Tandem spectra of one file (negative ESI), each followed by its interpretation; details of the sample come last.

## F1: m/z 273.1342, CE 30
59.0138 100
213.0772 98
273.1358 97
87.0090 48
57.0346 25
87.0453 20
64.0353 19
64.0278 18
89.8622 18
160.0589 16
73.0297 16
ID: Ion formula C13H21O6-; adduct and structure open. Confidence 0.99. RT = 125 s.
Peak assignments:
- 57.0346 C3H5O-
- 59.0138 C2H3O2-
- 73.0297 C3H5O2-
- 87.0090 C3H3O3-
- 87.0453 C4H7O2-
- 213.0772 C10H13O5- (loss of C3H8O)
- 273.1358 precursor

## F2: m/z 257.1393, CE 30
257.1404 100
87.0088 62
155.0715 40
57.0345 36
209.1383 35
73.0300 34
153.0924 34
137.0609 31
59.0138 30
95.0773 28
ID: Ion formula C13H21O5-; adduct and structure open. Confidence 1.00. RT = 126 s.
Peak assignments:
- 57.0345 C3H5O-
- 59.0138 C2H3O2-
- 73.0300 C3H5O2-
- 87.0088 C3H3O3-
- 137.0609 C8H9O2-
- 153.0924 C9H13O2-
- 155.0715 C8H11O3-
- 257.1404 precursor

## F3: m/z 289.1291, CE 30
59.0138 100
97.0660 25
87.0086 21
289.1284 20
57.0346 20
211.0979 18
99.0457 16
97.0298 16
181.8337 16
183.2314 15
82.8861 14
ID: Best ion formula, uncertain: C13H21O7-. Confidence 0.77. RT = 126 s.
Peak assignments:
- 57.0346 C3H5O-
- 59.0138 C2H3O2-
- 87.0086 C3H3O3-
- 97.0298 C5H5O2-
- 97.0660 C6H9O-
- 99.0457 C5H7O2-
- 211.0979 C11H15O4- (loss of C2H6O3)
- 289.1284 precursor

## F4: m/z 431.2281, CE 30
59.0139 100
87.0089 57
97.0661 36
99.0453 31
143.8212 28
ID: Ion formula C21H35O9-; adduct and structure open. Confidence 0.92. RT = 126 s.
Peak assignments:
- 59.0139 C2H3O2-
- 87.0089 C3H3O3-
- 97.0661 C6H9O-
- 99.0453 C5H7O2-

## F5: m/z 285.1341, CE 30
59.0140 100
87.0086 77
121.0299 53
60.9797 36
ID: Ion formula C14H21O6-; adduct and structure open. Confidence 0.98. RT = 126 s.
Peak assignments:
- 59.0140 C2H3O2-
- 87.0086 C3H3O3-
- 121.0299 C7H5O2-

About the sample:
Species: Caenorhabditis elegans
Acquired on: Thermo Orbitrap ID-X Tribrid
Material: whole worms (day 1 adults)
Medium: NGM plates with OP50, 51 mM NaCl
Time: day 1 adult
Genotype: osm-8(dr170) mutant
Method: negative mode lipidomics, C18
This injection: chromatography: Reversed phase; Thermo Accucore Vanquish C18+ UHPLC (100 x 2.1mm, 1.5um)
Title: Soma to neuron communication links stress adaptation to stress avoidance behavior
